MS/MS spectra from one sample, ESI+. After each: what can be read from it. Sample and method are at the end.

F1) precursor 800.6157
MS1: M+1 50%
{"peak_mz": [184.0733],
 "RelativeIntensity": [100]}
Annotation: Ion C45H87NO8P+, likely [M+H]+ of C45H86NO8P; structure open. Likely class: Glycerophospholipids. Observed at 894 s. CE 30.

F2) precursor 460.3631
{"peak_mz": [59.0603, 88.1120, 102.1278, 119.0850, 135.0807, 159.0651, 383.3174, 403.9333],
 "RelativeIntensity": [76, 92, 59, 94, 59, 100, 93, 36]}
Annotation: Fragments: 159.0651 C7H11O4+, 119.0850 C9H11+. Composition C25H50NO6+; not identified further. Likely class: Glycerolipids. Observed at 892 s. CE 30.

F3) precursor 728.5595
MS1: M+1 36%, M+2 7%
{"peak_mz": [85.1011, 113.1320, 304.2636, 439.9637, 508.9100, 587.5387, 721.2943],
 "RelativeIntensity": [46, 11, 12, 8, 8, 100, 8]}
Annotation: Main product ions: 587.5387 C39H71O3+, 304.2636 C20H34NO+, 85.1011 C6H13+. Ion C41H79NO7P+, likely [M+H]+ of C41H78NO7P; structure open. Likely class: Glycerophospholipids. Observed at 888 s. CE 30.

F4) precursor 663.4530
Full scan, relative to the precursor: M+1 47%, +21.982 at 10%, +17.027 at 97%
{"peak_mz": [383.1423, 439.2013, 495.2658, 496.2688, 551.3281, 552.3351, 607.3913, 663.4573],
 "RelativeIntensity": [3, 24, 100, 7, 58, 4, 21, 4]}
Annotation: Fragments: 551.3281 C34H48O4P+, 495.2658 C30H40O4P+. Level 2: Tris(2,4-di-tert-butylphenyl)phosphate | C42H63O4P | [M+H]+ | CC(C)(C)c1ccc(OP(=O)(Oc2ccc(C(C)(C)C)cc2C(C)(C)C)Oc2ccc(C(C)(C)C)cc2C(C)(C)C)c(C(C)(C)C)c1. Class: Organic acids and derivatives / Organic phosphoric acids and derivatives. Observed at 884 s. CE 30.

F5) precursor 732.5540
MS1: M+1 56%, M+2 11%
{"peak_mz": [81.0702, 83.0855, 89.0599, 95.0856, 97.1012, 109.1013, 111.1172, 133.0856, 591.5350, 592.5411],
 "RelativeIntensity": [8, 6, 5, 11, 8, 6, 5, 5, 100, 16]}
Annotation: Fragments: 591.5350 C38H71O4+, 109.1013 C8H13+, 97.1012 C7H13+, 95.0856 C7H11+, 83.0855 C6H11+, 81.0702 C6H9+. phosphatidylethanolamine; PE 35:1; C40H78NO8P; [M+H]+. Only the total of carbons and double bonds is known. Observed at 891 s. CE 30.

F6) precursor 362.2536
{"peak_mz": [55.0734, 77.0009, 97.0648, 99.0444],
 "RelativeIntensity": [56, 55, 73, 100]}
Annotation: Fragment formulas: 99.0444 C5H7O2+, 97.0648 C6H9O+. Composition C18H36NO6+; not identified further. Observed at 883 s. CE 30.

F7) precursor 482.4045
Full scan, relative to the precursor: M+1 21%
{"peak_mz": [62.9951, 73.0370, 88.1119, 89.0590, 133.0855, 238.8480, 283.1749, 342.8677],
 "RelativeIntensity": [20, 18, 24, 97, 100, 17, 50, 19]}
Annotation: Composition C25H56NO7+; not identified further. Likely class: Organooxygen compounds. Observed at 888 s. CE 30.

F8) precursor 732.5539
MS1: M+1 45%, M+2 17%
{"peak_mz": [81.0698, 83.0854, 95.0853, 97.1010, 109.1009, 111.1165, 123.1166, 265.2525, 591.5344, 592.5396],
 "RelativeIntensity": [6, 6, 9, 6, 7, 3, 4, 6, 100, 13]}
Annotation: Peaks explained: 591.5344 C38H71O4+, 265.2525 C18H33O+, 109.1009 C8H13+, 97.1010 C7H13+, 95.0853 C7H11+, 83.0854 C6H11+. phosphatidylethanolamine; PE 35:1; C40H78NO8P; [M+H]+. Only the total of carbons and double bonds is known. Observed at 885 s. CE 30.

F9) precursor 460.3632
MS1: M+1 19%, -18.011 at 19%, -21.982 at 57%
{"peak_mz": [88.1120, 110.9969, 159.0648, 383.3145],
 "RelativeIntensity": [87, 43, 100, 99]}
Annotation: Peaks explained: 383.3145 C23H43O4+, 159.0648 C7H11O4+. Composition C25H50NO6+; not identified further. Observed at 885 s. CE 30.

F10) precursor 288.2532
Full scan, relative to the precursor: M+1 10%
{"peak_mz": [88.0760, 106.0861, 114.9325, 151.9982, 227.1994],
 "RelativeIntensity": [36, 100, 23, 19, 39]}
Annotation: Peaks explained: 227.1994 C14H27O2+, 106.0861 C4H12NO2+, 88.0760 C4H10NO+. Lauryl diethanolamide, CCCCCCCCCCCC(=O)N(CCO)CCO or a close isomer (C16H33NO3, [M+H]+). Likely class: Fatty Acyls. Observed at 882 s. CE 30.
Candidates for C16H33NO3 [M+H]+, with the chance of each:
Lauryl diethanolamide, CCCCCCCCCCCC(=O)N(CCO)CCO, p=16%
other, p=84%

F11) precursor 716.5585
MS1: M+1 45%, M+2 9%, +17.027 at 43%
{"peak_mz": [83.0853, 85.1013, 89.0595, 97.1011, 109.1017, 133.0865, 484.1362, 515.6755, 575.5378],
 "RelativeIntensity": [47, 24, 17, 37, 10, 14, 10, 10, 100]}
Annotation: Composition C40H79NO7P+; not identified further. Likely class: Glycerophospholipids. Observed at 887 s. CE 30.

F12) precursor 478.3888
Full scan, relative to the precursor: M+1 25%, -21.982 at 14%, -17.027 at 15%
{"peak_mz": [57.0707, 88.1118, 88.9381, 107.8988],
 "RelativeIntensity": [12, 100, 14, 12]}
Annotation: Assigned ions: 88.1118 C5H14N+, 57.0707 C4H9+. Composition C29H52NO4+; not identified further. Likely class: Steroids and steroid derivatives. Observed at 887 s. CE 30.

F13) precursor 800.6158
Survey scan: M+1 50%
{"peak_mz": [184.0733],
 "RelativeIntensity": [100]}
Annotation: Ion C45H87NO8P+, likely [M+H]+ of C45H86NO8P; structure open. Likely class: Glycerophospholipids. Observed at 882 s. CE 30.

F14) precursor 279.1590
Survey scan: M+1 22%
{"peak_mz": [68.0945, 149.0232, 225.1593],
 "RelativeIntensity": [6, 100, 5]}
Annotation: Composition C16H23O4+; not identified further. Likely class: Benzene and substituted derivatives. Observed at 883 s. CE 30.
Candidates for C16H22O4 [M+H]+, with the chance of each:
Dibutyl phthalate, CCCCOC(=O)c1ccccc1C(=O)OCCCC, p=26%
Diisobutyl phthalate, CC(C)COC(=O)c1ccccc1C(=O)OCC(C)C, p=7%
Octyl hydrogen phthalate, CCCCCCCCOC(=O)c1ccccc1C(=O)O, p=5%
other, p=62%

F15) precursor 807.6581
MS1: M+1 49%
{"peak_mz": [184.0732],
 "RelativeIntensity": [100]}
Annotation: Composition C44H92N2O8P+; not identified further. Likely class: Glycerophospholipids. Observed at 882 s. CE 30.

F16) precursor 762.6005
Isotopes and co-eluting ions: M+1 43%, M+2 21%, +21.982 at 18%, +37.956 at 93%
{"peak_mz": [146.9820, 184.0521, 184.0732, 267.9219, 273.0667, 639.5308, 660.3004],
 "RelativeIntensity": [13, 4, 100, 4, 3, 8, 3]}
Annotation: Main product ions: 639.5308 C35H76O7P+, 184.0732 C5H15NO4P+. Lipid PC 34:0 (C42H84NO8P, [M+H]+); chains and positions are not fixed. Observed at 884 s. CE 30.

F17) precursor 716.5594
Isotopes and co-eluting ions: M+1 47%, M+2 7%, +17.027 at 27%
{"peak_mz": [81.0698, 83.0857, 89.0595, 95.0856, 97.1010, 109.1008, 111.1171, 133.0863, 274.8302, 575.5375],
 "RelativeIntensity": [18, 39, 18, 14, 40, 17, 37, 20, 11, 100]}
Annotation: Composition C40H79NO7P+; not identified further. Likely class: Glycerophospholipids. Observed at 881 s. CE 30.

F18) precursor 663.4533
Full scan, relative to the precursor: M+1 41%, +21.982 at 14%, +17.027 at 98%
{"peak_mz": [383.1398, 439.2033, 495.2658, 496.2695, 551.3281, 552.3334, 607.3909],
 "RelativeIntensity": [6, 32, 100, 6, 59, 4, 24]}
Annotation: Main product ions: 607.3909 C38H56O4P+, 551.3281 C34H48O4P+, 495.2658 C30H40O4P+, 439.2033 C26H32O4P+, 383.1398 C22H24O4P+. Neutral formula C42H63O4P ([M+H]+); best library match Tris(2,4-di-tert-butylphenyl)phosphate, SMILES CC(C)(C)c1ccc(OP(=O)(Oc2ccc(C(C)(C)C)cc2C(C)(C)C)Oc2ccc(C(C)(C)C)cc2C(C)(C)C)c(C(C)(C)C)c1. Class: Organic acids and derivatives > Organic phosphoric acids and derivatives. Observed at 890 s. CE 30.

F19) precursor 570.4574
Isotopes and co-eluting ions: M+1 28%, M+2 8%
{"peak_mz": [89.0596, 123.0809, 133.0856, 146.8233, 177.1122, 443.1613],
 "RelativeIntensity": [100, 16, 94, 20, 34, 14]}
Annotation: Fragment formulas: 133.0856 C6H13O3+, 89.0596 C4H9O2+. Ion C29H64NO9+, likely [M+NH4]+ of C29H60O9; structure open. Likely class: Organooxygen compounds. Observed at 879 s. CE 30.
Candidates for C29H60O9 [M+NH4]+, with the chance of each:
CCCCCCCCCCCC(C)OCCOCCOCCOCCOCCOCCOCCOCCO, p=26%
CCCCCCCCCCCCCOCCOCCOCCOCCOCCOCCOCCOCCO, p=14%
CCCCCCCCCCC(CC)OCCOCCOCCOCCOCCOCCOCCOCCO (in silico), p=4%
CCCCCCC(CCCCCC)OCCOCCOCCOCCOCCOCCOCCOCCO (in silico), p=3%
other, p=53%

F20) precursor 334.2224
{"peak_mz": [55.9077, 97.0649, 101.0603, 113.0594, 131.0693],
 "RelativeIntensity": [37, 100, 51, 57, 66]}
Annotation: Composition C16H32NO6+; not identified further. Observed at 882 s. CE 30.

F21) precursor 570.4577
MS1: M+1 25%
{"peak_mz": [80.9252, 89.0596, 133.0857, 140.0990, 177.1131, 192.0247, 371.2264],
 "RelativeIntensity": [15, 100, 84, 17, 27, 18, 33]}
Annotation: Assigned ions: 371.2264 C16H35O9+, 133.0857 C6H13O3+, 89.0596 C4H9O2+. Ion C29H64NO9+, likely [M+NH4]+ of C29H60O9; structure open. Likely class: Organooxygen compounds. Observed at 892 s. CE 30.
Candidates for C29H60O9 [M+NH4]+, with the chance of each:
CCCCCCCCCCCC(C)OCCOCCOCCOCCOCCOCCOCCOCCO, p=26%
CCCCCCCCCCCCCOCCOCCOCCOCCOCCOCCOCCOCCO, p=14%
CCCCCCCCCCC(CC)OCCOCCOCCOCCOCCOCCOCCOCCO (in silico), p=4%
CCCCCCC(CCCCCC)OCCOCCOCCOCCOCCOCCOCCOCCO (in silico), p=3%
other, p=53%

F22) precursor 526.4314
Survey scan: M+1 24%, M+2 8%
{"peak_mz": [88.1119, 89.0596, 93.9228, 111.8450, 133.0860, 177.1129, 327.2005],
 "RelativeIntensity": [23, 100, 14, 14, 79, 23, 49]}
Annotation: Composition C27H60NO8+; not identified further. Likely class: Organooxygen compounds. Observed at 893 s. CE 30.

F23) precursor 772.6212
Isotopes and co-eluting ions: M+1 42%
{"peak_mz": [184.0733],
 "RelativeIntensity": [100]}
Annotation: Lipid PC O-36:2 (C44H86NO7P, [M+H]+); chains and positions are not fixed. Observed at 883 s. CE 30.

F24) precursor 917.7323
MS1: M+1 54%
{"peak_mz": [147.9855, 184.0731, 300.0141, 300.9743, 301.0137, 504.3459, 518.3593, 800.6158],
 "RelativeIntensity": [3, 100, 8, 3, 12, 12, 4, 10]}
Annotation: Unassigned. Observed at 885 s. CE 30.

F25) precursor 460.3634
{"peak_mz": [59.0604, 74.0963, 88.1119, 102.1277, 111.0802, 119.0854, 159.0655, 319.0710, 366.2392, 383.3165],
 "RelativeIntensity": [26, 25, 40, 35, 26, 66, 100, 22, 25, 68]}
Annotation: Assigned ions: 159.0655 C7H11O4+, 119.0854 C9H11+, 111.0802 C7H11O+. Composition C25H50NO6+; not identified further. Observed at 879 s. CE 30.

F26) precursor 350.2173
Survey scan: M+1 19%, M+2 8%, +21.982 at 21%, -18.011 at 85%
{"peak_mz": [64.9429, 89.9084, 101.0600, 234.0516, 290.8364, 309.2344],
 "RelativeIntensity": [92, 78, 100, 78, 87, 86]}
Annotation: No confident match or formula. Observed at 888 s. CE 30.

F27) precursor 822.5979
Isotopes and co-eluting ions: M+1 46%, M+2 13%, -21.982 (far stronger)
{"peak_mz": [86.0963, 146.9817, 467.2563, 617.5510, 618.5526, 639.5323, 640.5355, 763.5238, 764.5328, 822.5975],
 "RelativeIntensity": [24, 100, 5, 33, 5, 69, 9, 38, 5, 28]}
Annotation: Best ion formula, uncertain: C45H86NNaO8P+. Observed at 893 s. CE 30.

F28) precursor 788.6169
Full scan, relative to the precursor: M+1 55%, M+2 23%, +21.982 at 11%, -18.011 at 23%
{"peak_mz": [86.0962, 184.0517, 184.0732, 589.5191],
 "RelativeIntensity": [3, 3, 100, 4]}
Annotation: Lipid: PC 36:1 (C44H86NO8P, [M+H]+). Sum composition; the individual chains are not resolved. Observed at 889 s. CE 30.

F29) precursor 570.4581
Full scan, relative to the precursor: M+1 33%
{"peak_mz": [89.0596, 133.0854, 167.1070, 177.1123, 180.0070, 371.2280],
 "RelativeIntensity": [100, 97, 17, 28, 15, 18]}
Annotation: Ion C29H64NO9+, likely [M+NH4]+ of C29H60O9; structure open. Likely class: Organooxygen compounds. Observed at 885 s. CE 30.
Candidates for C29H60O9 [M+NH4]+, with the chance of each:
CCCCCCCCCCCC(C)OCCOCCOCCOCCOCCOCCOCCOCCO, p=26%
CCCCCCCCCCCCCOCCOCCOCCOCCOCCOCCOCCOCCO, p=14%
CCCCCCCCCCC(CC)OCCOCCOCCOCCOCCOCCOCCOCCO (in silico), p=4%
CCCCCCC(CCCCCC)OCCOCCOCCOCCOCCOCCOCCOCCO (in silico), p=3%
other, p=53%

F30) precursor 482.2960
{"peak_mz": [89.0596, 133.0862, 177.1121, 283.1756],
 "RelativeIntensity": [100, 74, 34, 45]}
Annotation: Fragments: 177.1121 C8H17O4+, 133.0862 C6H13O3+, 89.0596 C4H9O2+. Composition C22H44NO10+; not identified further. Observed at 880 s. CE 30.

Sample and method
Organism or sample type: Caenorhabditis elegans
MS platform: Thermo Orbitrap ID-X Tribrid
Medium: NGM plates with OP50, 51 mM NaCl
Material: whole worms (day 1 adults)
Time: day 1 adult
Method: positive mode lipidomics, C18
Genotype: osm-8(dr170) mutant
Run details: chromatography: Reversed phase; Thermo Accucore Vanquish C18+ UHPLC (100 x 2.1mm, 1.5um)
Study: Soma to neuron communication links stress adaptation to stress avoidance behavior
